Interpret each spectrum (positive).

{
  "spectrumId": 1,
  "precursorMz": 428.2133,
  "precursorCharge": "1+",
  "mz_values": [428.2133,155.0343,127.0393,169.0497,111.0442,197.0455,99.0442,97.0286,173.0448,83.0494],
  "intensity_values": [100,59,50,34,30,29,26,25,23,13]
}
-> C17H34NO11+; most likely C17H30O11 as [M+NH4]+. No structure assigned. Class: Organooxygen compounds. RT 139 s.
Assigned peaks: m/z 83.0494 C5H7O+; m/z 97.0286 C5H5O2+; m/z 99.0442 C5H7O2+; m/z 111.0442 C6H7O2+; m/z 127.0393 C6H7O3+; m/z 155.0343 C7H7O4+; m/z 169.0497 C8H9O4+; m/z 173.0448 C7H9O5+; m/z 197.0455 C9H9O5+; m/z 428.2133 precursor

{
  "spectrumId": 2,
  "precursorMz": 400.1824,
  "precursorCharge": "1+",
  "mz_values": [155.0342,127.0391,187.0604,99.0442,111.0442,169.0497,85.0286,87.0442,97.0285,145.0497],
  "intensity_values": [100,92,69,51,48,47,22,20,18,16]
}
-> C15H30NO11+; most likely C15H26O11 as [M+NH4]+. No structure assigned. Class: Organooxygen compounds. RT 159 s.
Assigned peaks: m/z 85.0286 C4H5O2+; m/z 87.0442 C4H7O2+; m/z 97.0285 C5H5O2+; m/z 99.0442 C5H7O2+; m/z 111.0442 C6H7O2+; m/z 127.0391 C6H7O3+; m/z 145.0497 C6H9O4+; m/z 155.0342 C7H7O4+; m/z 169.0497 C8H9O4+; m/z 187.0604 C8H11O5+

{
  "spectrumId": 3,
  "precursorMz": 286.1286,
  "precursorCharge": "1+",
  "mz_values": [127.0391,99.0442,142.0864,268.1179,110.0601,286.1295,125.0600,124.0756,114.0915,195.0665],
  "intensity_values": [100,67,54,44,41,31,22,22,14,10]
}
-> Composition C13H20NO6+; not identified further. RT 181 s.
Assigned peaks: m/z 99.0442 C5H7O2+ (loss of C8H13NO4); m/z 110.0601 C6H8NO+ (loss of C7H12O5); m/z 114.0915 C6H12NO+ (loss of C7H8O5); m/z 124.0756 C7H10NO+ (loss of C6H10O5); m/z 125.0600 C7H9O2+ (loss of C6H11NO4); m/z 127.0391 C6H7O3+ (loss of C7H13NO3); m/z 142.0864 C7H12NO2+ (loss of C6H8O4); m/z 268.1179 C13H18NO5+ (loss of H2O); m/z 286.1295 precursor

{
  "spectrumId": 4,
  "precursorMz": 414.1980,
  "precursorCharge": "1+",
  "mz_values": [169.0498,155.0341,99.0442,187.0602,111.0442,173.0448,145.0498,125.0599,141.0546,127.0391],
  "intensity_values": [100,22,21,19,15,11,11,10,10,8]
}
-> C16H32NO11+; most likely C16H28O11 as [M+NH4]+. No structure assigned. Class: Organooxygen compounds. RT 188 s.
Assigned peaks: m/z 99.0442 C5H7O2+; m/z 111.0442 C6H7O2+; m/z 125.0599 C7H9O2+; m/z 127.0391 C6H7O3+; m/z 141.0546 C7H9O3+; m/z 145.0498 C6H9O4+; m/z 155.0341 C7H7O4+; m/z 169.0498 C8H9O4+; m/z 173.0448 C7H9O5+; m/z 187.0602 C8H11O5+

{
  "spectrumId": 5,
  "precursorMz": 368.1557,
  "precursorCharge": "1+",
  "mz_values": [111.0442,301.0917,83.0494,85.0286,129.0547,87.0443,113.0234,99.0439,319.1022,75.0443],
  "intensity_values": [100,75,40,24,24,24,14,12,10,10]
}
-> C14H26NO10+; most likely C14H22O10 as [M+NH4]+. No structure assigned. RT 188 s.
Assigned peaks: m/z 75.0443 C3H7O2+; m/z 83.0494 C5H7O+; m/z 85.0286 C4H5O2+; m/z 87.0443 C4H7O2+; m/z 99.0439 C5H7O2+; m/z 111.0442 C6H7O2+; m/z 113.0234 C5H5O3+; m/z 129.0547 C6H9O3+; m/z 301.0917 C13H17O8+ (loss of CH9NO2); m/z 319.1022 C13H19O9+ (loss of CH7NO)

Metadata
Source given for the study: environmental samples
MS platform: Q Exactive
Preparation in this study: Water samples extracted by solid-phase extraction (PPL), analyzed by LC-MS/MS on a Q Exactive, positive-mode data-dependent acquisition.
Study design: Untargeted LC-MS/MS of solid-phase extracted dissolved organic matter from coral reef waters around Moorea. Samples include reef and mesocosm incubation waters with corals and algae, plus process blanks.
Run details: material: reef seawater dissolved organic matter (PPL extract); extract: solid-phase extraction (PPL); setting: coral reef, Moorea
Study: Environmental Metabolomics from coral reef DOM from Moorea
